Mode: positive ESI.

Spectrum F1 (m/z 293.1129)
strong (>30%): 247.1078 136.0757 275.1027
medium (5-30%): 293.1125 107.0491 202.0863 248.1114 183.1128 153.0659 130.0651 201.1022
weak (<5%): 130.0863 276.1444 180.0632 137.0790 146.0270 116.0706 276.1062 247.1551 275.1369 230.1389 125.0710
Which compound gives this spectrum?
C14H17N2O5+; most likely C14H16N2O5 as [M+H]+. No structure assigned. Estimated probability 0.99. Retention time: 36 s.
Annotated peaks: m/z 107.0491 C7H7O+; m/z 130.0651 C9H8N+; m/z 130.0863 C6H12NO2+; m/z 136.0757 C8H10NO+; m/z 153.0659 C7H9N2O2+; m/z 201.1022 C12H13N2O+ loss of C2H4O4; m/z 202.0863 C12H12NO2+ loss of C2H5NO3; m/z 247.1078 C13H15N2O3+ loss of CH2O2; m/z 275.1027 C14H15N2O4+ loss of H2O; m/z 293.1125 precursor
Ranked candidates for C14H16N2O5 [M+H]+: O=C(O)CCC1NC(=O)C(Cc2ccc(O)cc2)NC1=O (in silico), p=0.17; other, p=0.83

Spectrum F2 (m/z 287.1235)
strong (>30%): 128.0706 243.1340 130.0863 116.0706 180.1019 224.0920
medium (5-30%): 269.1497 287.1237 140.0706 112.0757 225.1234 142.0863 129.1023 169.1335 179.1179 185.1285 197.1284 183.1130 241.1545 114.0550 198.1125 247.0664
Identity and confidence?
The ion is C12H19N2O6+. Estimated probability 0.99. Retention time: 38 s.
Annotated peaks: m/z 112.0757 C6H10NO+; m/z 114.0550 C5H8NO2+; m/z 116.0706 C5H10NO2+; m/z 128.0706 C6H10NO2+; m/z 129.1023 C6H13N2O+; m/z 130.0863 C6H12NO2+; m/z 140.0706 C7H10NO2+; m/z 142.0863 C7H12NO2+; m/z 169.1335 C9H17N2O+; m/z 179.1179 C10H15N2O+; m/z 180.1019 C10H14NO2+; m/z 183.1130 C9H15N2O2+; m/z 185.1285 C9H17N2O2+; m/z 197.1284 C10H17N2O2+ loss of C2H2O4; m/z 198.1125 C10H16NO3+ loss of C2H3NO3; m/z 224.0920 C11H14NO4+ loss of CH5NO2; m/z 225.1234 C11H17N2O3+ loss of CH2O3; m/z 243.1340 C11H19N2O4+ loss of CO2; m/z 287.1237 precursor

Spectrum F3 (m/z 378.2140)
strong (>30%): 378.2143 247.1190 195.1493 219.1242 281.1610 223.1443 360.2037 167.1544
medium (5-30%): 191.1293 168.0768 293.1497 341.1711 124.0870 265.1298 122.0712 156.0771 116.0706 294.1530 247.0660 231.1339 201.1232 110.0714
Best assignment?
Ion formula probably C18H28N5O4+. Estimated probability 0.89. Retention time: 39 s.
Annotated peaks: m/z 110.0714 C5H8N3+; m/z 116.0706 C5H10NO2+; m/z 122.0712 C6H8N3+; m/z 124.0870 C6H10N3+; m/z 156.0771 C6H10N3O2+; m/z 167.1544 C10H19N2+; m/z 168.0768 C7H10N3O2+; m/z 191.1293 C10H15N4+; m/z 195.1493 C11H19N2O+; m/z 201.1232 C9H17N2O3+; m/z 219.1242 C11H15N4O+; m/z 223.1443 C12H19N2O2+; m/z 231.1339 C10H19N2O4+; m/z 247.1190 C12H15N4O2+; m/z 265.1298 C12H17N4O3+; m/z 281.1610 C13H21N4O3+ loss of C5H7NO; m/z 293.1497 C15H21N2O4+ loss of C3H7N3; m/z 360.2037 C18H26N5O3+ loss of H2O; m/z 378.2143 precursor

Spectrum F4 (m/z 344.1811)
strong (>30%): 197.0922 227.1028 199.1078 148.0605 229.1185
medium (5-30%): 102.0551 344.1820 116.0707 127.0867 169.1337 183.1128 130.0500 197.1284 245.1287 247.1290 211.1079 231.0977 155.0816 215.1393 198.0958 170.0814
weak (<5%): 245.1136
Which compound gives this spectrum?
C15H26N3O6+; most likely C15H25N3O6 as [M+H]+. No structure assigned. Estimated probability 0.95. Retention time: 43 s.
Annotated peaks: m/z 102.0551 C4H8NO2+; m/z 116.0707 C5H10NO2+; m/z 127.0867 C6H11N2O+; m/z 130.0500 C5H8NO3+; m/z 148.0605 C5H10NO4+; m/z 155.0816 C7H11N2O2+; m/z 169.1337 C9H17N2O+; m/z 170.0814 C8H12NO3+; m/z 183.1128 C9H15N2O2+; m/z 197.0922 C9H13N2O3+; m/z 197.1284 C10H17N2O2+; m/z 199.1078 C9H15N2O3+; m/z 211.1079 C10H15N2O3+; m/z 215.1393 C10H19N2O3+; m/z 227.1028 C10H15N2O4+; m/z 229.1185 C10H17N2O4+; m/z 231.0977 C9H15N2O5+; m/z 245.1136 C10H17N2O5+ loss of C5H9NO; m/z 245.1287 C14H17N2O2+ loss of CH9NO4; m/z 247.1290 C10H19N2O5+ loss of C5H7NO; m/z 344.1820 precursor
Ranked candidates for C15H25N3O6 [M+H]+: Pro-Glu-Val, CC(C)C(NC(=O)C(CCC(=O)O)NC(=O)C1CCCN1)C(=O)O, p=0.29; other, p=0.71

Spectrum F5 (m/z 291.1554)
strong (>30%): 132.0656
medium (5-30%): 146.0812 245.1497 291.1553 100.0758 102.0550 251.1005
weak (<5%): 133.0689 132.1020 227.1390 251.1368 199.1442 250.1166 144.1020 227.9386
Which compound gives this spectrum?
C12H23N2O6+; most likely C12H22N2O6 as [M+H]+. No structure assigned. Class: Carboxylic acids and derivatives. Estimated probability 0.98. Retention time: 51 s.
Annotated peaks: m/z 100.0758 C5H10NO+; m/z 102.0550 C4H8NO2+; m/z 132.0656 C5H10NO3+; m/z 146.0812 C6H12NO3+; m/z 245.1497 C11H21N2O4+ loss of CH2O2; m/z 291.1553 precursor

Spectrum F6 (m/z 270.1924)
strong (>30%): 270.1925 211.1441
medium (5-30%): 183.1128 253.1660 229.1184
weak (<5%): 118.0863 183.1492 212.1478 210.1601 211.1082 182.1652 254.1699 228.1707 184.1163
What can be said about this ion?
C12H24N5O2+; most likely C12H23N5O2 as [M+H]+. No structure assigned. Estimated probability 0.95. Retention time: 57 s.
Annotated peaks: m/z 118.0863 C5H12NO2+; m/z 183.1128 C9H15N2O2+ loss of C3H9N3; m/z 183.1492 C10H19N2O+ loss of C2H5N3O; m/z 210.1601 C11H20N3O+ loss of CH4N2O; m/z 211.1441 C11H19N2O2+ loss of CH5N3; m/z 253.1660 C12H21N4O2+ loss of NH3; m/z 270.1925 precursor
Ranked candidates for C12H23N5O2 [M+H]+: cyclo(L-Leu-Arg), CC(C)CC1NC(=O)C(CCCNC(=N)N)NC1=O, p=0.50; CCC(C)C1NC(=O)C(CCCNC(=N)N)NC1=O (in silico), p=0.06; other, p=0.44

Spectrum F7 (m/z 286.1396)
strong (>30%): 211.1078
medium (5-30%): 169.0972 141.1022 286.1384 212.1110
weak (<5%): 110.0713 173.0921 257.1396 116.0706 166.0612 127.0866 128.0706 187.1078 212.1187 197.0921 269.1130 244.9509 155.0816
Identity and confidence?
C12H20N3O5+; most likely C12H19N3O5 as [M+H]+. No structure assigned. Estimated probability 0.75. Retention time: 59 s.
Annotated peaks: m/z 110.0713 C5H8N3+; m/z 141.1022 C7H13N2O+; m/z 169.0972 C8H13N2O2+; m/z 173.0921 C7H13N2O3+; m/z 211.1078 C10H15N2O3+ loss of C2H5NO2; m/z 286.1384 precursor

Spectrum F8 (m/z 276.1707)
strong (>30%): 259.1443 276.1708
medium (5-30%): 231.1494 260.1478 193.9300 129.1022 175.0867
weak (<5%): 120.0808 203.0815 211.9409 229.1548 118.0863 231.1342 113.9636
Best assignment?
Ion formula probably C15H22N3O2+. Estimated probability 0.61. Retention time: 61 s.
Annotated peaks: m/z 120.0808 C8H10N+; m/z 129.1022 C6H13N2O+; m/z 175.0867 C10H11N2O+; m/z 203.0815 C11H11N2O2+ loss of C4H11N; m/z 231.1494 C14H19N2O+ loss of CH3NO; m/z 259.1443 C15H19N2O2+ loss of NH3; m/z 276.1708 precursor
Ranked candidates for C15H21N3O2 [M+H]+: 3-(4-aminobutyl)-6-benzylpiperazine-2,5-dione, NCCCCC1NC(=O)C(Cc2ccccc2)NC1=O, p=0.28; other, p=0.72

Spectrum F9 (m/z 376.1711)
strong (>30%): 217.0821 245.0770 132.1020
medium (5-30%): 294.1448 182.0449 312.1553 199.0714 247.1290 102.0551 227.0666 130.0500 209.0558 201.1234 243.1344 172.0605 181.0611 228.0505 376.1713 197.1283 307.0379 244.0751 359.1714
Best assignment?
C15H26N3O8+; most likely C15H25N3O8 as [M+H]+. No structure assigned. Estimated probability 0.99. Retention time: 76 s.
Annotated peaks: m/z 102.0551 C4H8NO2+; m/z 130.0500 C5H8NO3+; m/z 132.1020 C6H14NO2+; m/z 172.0605 C7H10NO4+; m/z 181.0611 C8H9N2O3+; m/z 182.0449 C8H8NO4+; m/z 197.1283 C10H17N2O2+; m/z 199.0714 C8H11N2O4+; m/z 201.1234 C9H17N2O3+; m/z 217.0821 C8H13N2O5+; m/z 227.0666 C9H11N2O5+; m/z 228.0505 C9H10NO6+; m/z 243.1344 C11H19N2O4+; m/z 245.0770 C9H13N2O6+; m/z 247.1290 C10H19N2O5+; m/z 294.1448 C14H20N3O4+ loss of CH6O4; m/z 312.1553 C14H22N3O5+ loss of CH2O2 + H2O; m/z 376.1713 precursor

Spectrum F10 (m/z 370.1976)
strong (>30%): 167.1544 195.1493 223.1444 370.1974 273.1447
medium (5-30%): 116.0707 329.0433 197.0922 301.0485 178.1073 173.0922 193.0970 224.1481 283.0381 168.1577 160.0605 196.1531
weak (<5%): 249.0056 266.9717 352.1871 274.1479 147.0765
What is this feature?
C17H28N3O6+; most likely C17H27N3O6 as [M+H]+. No structure assigned. Estimated probability 0.87. Retention time: 83 s.
Annotated peaks: m/z 116.0707 C5H10NO2+; m/z 147.0765 C5H11N2O3+; m/z 160.0605 C6H10NO4+; m/z 167.1544 C10H19N2+; m/z 173.0922 C7H13N2O3+; m/z 178.1073 C7H16NO4+; m/z 193.0970 C10H13N2O2+; m/z 195.1493 C11H19N2O+; m/z 197.0922 C9H13N2O3+; m/z 223.1444 C12H19N2O2+; m/z 273.1447 C12H21N2O5+ loss of C5H7NO; m/z 352.1871 C17H26N3O5+ loss of H2O; m/z 370.1974 precursor

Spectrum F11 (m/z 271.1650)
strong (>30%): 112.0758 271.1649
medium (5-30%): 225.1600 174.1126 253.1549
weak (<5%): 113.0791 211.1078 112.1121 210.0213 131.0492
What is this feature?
C13H23N2O4+; most likely C13H22N2O4 as [M+H]+. No structure assigned. Estimated probability 0.98. Retention time: 87 s.
Annotated peaks: m/z 112.0758 C6H10NO+; m/z 174.1126 C8H16NO3+ loss of C5H7NO; m/z 225.1600 C12H21N2O2+ loss of CH2O2; m/z 253.1549 C13H21N2O3+ loss of H2O; m/z 271.1649 precursor

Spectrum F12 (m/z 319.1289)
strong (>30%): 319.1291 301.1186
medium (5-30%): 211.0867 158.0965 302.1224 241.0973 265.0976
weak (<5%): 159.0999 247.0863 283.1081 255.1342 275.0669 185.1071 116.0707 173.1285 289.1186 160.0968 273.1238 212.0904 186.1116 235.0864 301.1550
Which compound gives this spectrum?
Ion formula probably C16H19N2O5+. Estimated probability 0.65. Retention time: 89 s.
Annotated peaks: m/z 116.0707 C5H10NO2+; m/z 158.0965 C11H12N+; m/z 160.0968 C7H14NO3+; m/z 185.1071 C12H13N2+; m/z 211.0867 C13H11N2O+; m/z 235.0864 C15H11N2O+ loss of CH8O4; m/z 241.0973 C14H13N2O2+ loss of C2H6O3; m/z 247.0863 C16H11N2O+ loss of H8O4; m/z 265.0976 C16H13N2O2+ loss of 3 H2O; m/z 273.1238 C15H17N2O3+ loss of CH2O2; m/z 275.0669 C13H11N2O5+ loss of C3H8; m/z 283.1081 C16H15N2O3+ loss of 2 H2O; m/z 289.1186 C15H17N2O4+ loss of CH2O; m/z 301.1186 C16H17N2O4+ loss of H2O; m/z 319.1291 precursor

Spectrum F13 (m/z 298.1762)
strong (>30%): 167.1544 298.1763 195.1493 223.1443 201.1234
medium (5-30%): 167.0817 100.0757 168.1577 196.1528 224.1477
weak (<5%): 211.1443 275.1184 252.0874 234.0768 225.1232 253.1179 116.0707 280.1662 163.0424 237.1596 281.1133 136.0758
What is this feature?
Ion formula probably C14H24N3O4+. Estimated probability 0.52. Retention time: 91 s.
Annotated peaks: m/z 100.0757 C5H10NO+; m/z 167.0817 C8H11N2O2+; m/z 167.1544 C10H19N2+; m/z 195.1493 C11H19N2O+; m/z 201.1234 C9H17N2O3+ loss of C5H7NO; m/z 211.1443 C11H19N2O2+ loss of C3H5NO2; m/z 223.1443 C12H19N2O2+ loss of C2H5NO2; m/z 298.1763 precursor

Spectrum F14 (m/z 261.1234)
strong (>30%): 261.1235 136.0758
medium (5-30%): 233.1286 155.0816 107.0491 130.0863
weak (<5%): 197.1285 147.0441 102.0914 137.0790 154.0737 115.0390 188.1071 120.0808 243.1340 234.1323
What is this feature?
Level 3: C14H16N2O3 | [M+H]+ | cyclo(tyrosyl-prolyl) or isomer | O=C1C(Cc2ccc(O)cc2)N=C(O)C2CCCN12. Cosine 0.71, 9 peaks. Retention time: 93 s.
Annotated peaks: m/z 107.0491 C7H7O+; m/z 136.0758 C8H10NO+; m/z 147.0441 C9H7O2+; m/z 155.0816 C7H11N2O2+; m/z 188.1071 C12H14NO+ loss of C2H3NO2; m/z 233.1286 C13H17N2O2+ loss of CO; m/z 261.1235 precursor

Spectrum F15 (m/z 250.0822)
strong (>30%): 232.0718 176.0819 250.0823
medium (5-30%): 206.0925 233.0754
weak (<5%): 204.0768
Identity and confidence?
C11H12N3O4+; most likely C11H11N3O4 as [M+H]+. No structure assigned. Estimated probability 0.95. Retention time: 97 s.
Annotated peaks: m/z 176.0819 C9H10N3O+ loss of C2H2O3; m/z 206.0925 C10H12N3O2+ loss of CO2; m/z 232.0718 C11H10N3O3+ loss of H2O; m/z 250.0823 precursor

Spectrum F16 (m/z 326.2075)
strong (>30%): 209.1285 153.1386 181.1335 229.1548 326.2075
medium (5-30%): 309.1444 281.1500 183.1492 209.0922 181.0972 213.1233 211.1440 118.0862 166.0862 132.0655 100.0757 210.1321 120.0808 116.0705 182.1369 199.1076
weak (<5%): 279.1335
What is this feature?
C16H28N3O4+; most likely C16H27N3O4 as [M+H]+. No structure assigned. Estimated probability 0.99. Retention time: 97 s.
Annotated peaks: m/z 100.0757 C5H10NO+; m/z 116.0705 C5H10NO2+; m/z 118.0862 C5H12NO2+; m/z 120.0808 C8H10N+; m/z 132.0655 C5H10NO3+; m/z 153.1386 C9H17N2+; m/z 166.0862 C9H12NO2+; m/z 181.0972 C9H13N2O2+; m/z 181.1335 C10H17N2O+; m/z 183.1492 C10H19N2O+; m/z 199.1076 C9H15N2O3+; m/z 209.0922 C10H13N2O3+; m/z 209.1285 C11H17N2O2+; m/z 211.1440 C11H19N2O2+; m/z 213.1233 C10H17N2O3+; m/z 229.1548 C11H21N2O3+ loss of C5H7NO; m/z 281.1500 C14H21N2O4+ loss of C2H7N; m/z 326.2075 precursor

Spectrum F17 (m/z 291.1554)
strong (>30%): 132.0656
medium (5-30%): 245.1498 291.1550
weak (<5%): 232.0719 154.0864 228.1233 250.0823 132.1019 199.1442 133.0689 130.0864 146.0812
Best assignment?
C12H23N2O6+; most likely C12H22N2O6 as [M+H]+. No structure assigned. Estimated probability 0.98. Retention time: 98 s.
Annotated peaks: m/z 132.0656 C5H10NO3+; m/z 154.0864 C8H12NO2+; m/z 228.1233 C11H18NO4+ loss of CH5NO2; m/z 245.1498 C11H21N2O4+ loss of CH2O2; m/z 291.1550 precursor

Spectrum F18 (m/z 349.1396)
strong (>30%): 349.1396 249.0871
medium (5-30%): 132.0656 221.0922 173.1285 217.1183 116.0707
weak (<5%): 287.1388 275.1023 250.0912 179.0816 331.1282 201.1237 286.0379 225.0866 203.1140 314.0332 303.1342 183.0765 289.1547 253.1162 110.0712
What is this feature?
C17H21N2O6+; most likely C17H20N2O6 as [M+H]+. No structure assigned. Estimated probability 0.85. Retention time: 98 s.
Annotated peaks: m/z 116.0707 C5H10NO2+; m/z 132.0656 C5H10NO3+; m/z 179.0816 C9H11N2O2+; m/z 183.0765 C8H11N2O3+; m/z 201.1237 C9H17N2O3+; m/z 217.1183 C9H17N2O4+; m/z 221.0922 C11H13N2O3+; m/z 225.0866 C10H13N2O4+; m/z 249.0871 C12H13N2O4+; m/z 275.1023 C14H15N2O4+ loss of C3H6O2; m/z 287.1388 C16H19N2O3+ loss of CH2O3; m/z 303.1342 C16H19N2O4+ loss of CH2O2; m/z 331.1282 C17H19N2O5+ loss of H2O; m/z 349.1396 precursor

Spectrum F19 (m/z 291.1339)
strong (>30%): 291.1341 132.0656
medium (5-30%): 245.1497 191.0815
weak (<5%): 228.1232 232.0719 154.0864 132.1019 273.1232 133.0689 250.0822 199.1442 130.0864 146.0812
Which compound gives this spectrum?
C15H19N2O4+; most likely C15H18N2O4 as [M+H]+. No structure assigned. Estimated probability 0.89. Retention time: 99 s.
Annotated peaks: m/z 132.0656 C5H10NO3+; m/z 154.0864 C8H12NO2+; m/z 191.0815 C10H11N2O2+; m/z 291.1341 precursor

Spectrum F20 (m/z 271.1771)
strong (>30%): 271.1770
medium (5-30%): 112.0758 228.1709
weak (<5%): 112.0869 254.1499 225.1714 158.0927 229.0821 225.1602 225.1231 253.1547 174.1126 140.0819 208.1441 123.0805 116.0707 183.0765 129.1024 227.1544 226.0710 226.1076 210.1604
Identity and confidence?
Ion formula probably C12H23N4O3+. Estimated probability 0.59. Retention time: 99 s.
Annotated peaks: m/z 112.0758 C6H10NO+; m/z 112.0869 C5H10N3+; m/z 116.0707 C5H10NO2+; m/z 123.0805 C8H11O+; m/z 129.1024 C6H13N2O+; m/z 140.0819 C6H10N3O+; m/z 158.0927 C6H12N3O2+; m/z 174.1126 C8H16NO3+ loss of C4H7N3; m/z 183.0765 C8H11N2O3+ loss of C4H12N2; m/z 208.1441 C11H18N3O+ loss of CH5NO2; m/z 210.1604 C11H20N3O+ loss of CH3NO2; m/z 225.1231 C11H17N2O3+ loss of CH6N2; m/z 225.1714 C11H21N4O+ loss of CH2O2; m/z 228.1709 C11H22N3O2+ loss of HNCO; m/z 254.1499 C12H20N3O3+ loss of NH3; m/z 271.1770 precursor

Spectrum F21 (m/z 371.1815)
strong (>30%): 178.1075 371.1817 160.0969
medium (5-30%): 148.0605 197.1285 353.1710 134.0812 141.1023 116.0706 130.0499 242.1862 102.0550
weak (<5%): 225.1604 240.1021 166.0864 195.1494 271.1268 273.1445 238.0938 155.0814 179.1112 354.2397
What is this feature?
Ion formula probably C17H27N2O7+. Estimated probability 0.81. Retention time: 101 s.
Annotated peaks: m/z 102.0550 C4H8NO2+; m/z 116.0706 C5H10NO2+; m/z 130.0499 C5H8NO3+; m/z 134.0812 C5H12NO3+; m/z 141.1023 C7H13N2O+; m/z 148.0605 C5H10NO4+; m/z 160.0969 C7H14NO3+; m/z 178.1075 C7H16NO4+; m/z 197.1285 C10H17N2O2+; m/z 225.1604 C12H21N2O2+; m/z 240.1021 C15H14NO2+; m/z 353.1710 C17H25N2O6+ loss of H2O; m/z 371.1817 precursor

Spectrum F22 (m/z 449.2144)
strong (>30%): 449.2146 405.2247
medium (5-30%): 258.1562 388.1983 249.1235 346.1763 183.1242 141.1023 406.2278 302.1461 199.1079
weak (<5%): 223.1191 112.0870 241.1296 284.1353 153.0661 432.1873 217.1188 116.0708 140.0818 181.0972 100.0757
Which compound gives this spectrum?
C20H29N6O6+; most likely C20H28N6O6 as [M+H]+. No structure assigned. Estimated probability 0.97. Retention time: 102 s.
Annotated peaks: m/z 100.0757 C5H10NO+; m/z 112.0870 C5H10N3+; m/z 116.0708 C5H10NO2+; m/z 140.0818 C6H10N3O+; m/z 141.1023 C7H13N2O+; m/z 153.0661 C7H9N2O2+; m/z 181.0972 C9H13N2O2+; m/z 183.1242 C8H15N4O+; m/z 199.1079 C9H15N2O3+; m/z 217.1188 C9H17N2O4+; m/z 223.1191 C10H15N4O2+; m/z 241.1296 C10H17N4O3+; m/z 249.1235 C13H17N2O3+; m/z 258.1562 C10H20N5O3+; m/z 284.1353 C11H18N5O4+; m/z 302.1461 C11H20N5O5+; m/z 346.1763 C18H24N3O4+; m/z 388.1983 C19H26N5O4+ loss of CH3NO2; m/z 405.2247 C19H29N6O4+ loss of CO2; m/z 432.1873 C20H26N5O6+ loss of NH3; m/z 449.2146 precursor

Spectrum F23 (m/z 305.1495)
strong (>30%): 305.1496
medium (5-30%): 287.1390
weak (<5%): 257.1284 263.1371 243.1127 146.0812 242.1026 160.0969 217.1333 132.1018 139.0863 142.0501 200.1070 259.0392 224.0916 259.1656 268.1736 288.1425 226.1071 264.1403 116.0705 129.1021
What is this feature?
Ion formula probably C16H21N2O4+. Estimated probability 0.79. Retention time: 102 s.
Annotated peaks: m/z 116.0705 C5H10NO2+; m/z 129.1021 C6H13N2O+; m/z 132.1018 C6H14NO2+; m/z 139.0863 C7H11N2O+; m/z 142.0501 C6H8NO3+; m/z 146.0812 C6H12NO3+; m/z 160.0969 C7H14NO3+; m/z 200.1070 C13H14NO+; m/z 217.1333 C13H17N2O+ loss of C3H4O3; m/z 224.0916 C11H14NO4+ loss of C5H7N; m/z 226.1071 C11H16NO4+ loss of C5H5N; m/z 243.1127 C14H15N2O2+ loss of C2H6O2; m/z 257.1284 C15H17N2O2+ loss of CH4O2; m/z 287.1390 C16H19N2O3+ loss of H2O; m/z 305.1496 precursor
Ranked candidates for C16H20N2O4 [M+H]+: OCC1C(O)C(O)C(O)c2nc(CCc3ccccc3)cn21, p=0.13; other, p=0.87

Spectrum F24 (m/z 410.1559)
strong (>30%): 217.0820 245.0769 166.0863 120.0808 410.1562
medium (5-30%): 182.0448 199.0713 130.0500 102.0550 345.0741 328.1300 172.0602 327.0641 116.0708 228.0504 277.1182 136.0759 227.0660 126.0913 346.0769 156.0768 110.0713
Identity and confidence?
C18H24N3O8+; most likely C18H23N3O8 as [M+H]+. No structure assigned. Estimated probability 0.99. Retention time: 105 s.
Annotated peaks: m/z 102.0550 C4H8NO2+; m/z 110.0713 C5H8N3+; m/z 116.0708 C5H10NO2+; m/z 120.0808 C8H10N+; m/z 126.0913 C7H12NO+; m/z 130.0500 C5H8NO3+; m/z 136.0759 C8H10NO+; m/z 156.0768 C6H10N3O2+; m/z 166.0863 C9H12NO2+; m/z 172.0602 C7H10NO4+; m/z 182.0448 C8H8NO4+; m/z 199.0713 C8H11N2O4+; m/z 217.0820 C8H13N2O5+; m/z 227.0660 C9H11N2O5+; m/z 228.0504 C9H10NO6+; m/z 245.0769 C9H13N2O6+; m/z 277.1182 C14H17N2O4+; m/z 328.1300 C17H18N3O4+ loss of CH6O4; m/z 410.1562 precursor
Ranked candidates for C18H23N3O8 [M+H]+: Asp-Glu-Phe, NC(CC(=O)O)C(=O)NC(CCC(=O)O)C(=O)NC(Cc1ccccc1)C(=O)O, p=0.46; other, p=0.54

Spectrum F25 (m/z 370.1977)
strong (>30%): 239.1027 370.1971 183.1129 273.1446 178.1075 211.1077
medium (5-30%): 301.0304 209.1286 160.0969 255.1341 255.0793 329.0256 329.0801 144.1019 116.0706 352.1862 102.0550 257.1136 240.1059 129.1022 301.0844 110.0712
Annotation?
C17H28N3O6+; most likely C17H27N3O6 as [M+H]+. No structure assigned. Estimated probability 0.93. Retention time: 106 s.
Annotated peaks: m/z 102.0550 C4H8NO2+; m/z 110.0712 C5H8N3+; m/z 116.0706 C5H10NO2+; m/z 129.1022 C6H13N2O+; m/z 144.1019 C7H14NO2+; m/z 160.0969 C7H14NO3+; m/z 178.1075 C7H16NO4+; m/z 183.1129 C9H15N2O2+; m/z 209.1286 C11H17N2O2+; m/z 211.1077 C10H15N2O3+; m/z 239.1027 C11H15N2O4+; m/z 255.1341 C12H19N2O4+; m/z 257.1136 C11H17N2O5+; m/z 273.1446 C12H21N2O5+ loss of C5H7NO; m/z 352.1862 C17H26N3O5+ loss of H2O; m/z 370.1971 precursor

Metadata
Species: Chitinophaga sp. YR573
MS platform: Q Exactive
Method: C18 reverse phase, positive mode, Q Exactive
Material: culture supernatant
Extract: methanol-water (1:1)
Strain: Chitinophaga sp. YR573
Medium: R2A
Dataset: Populus trees 153 microbial isolates
Keywords: Populus tree, Plant-microbiome
Repository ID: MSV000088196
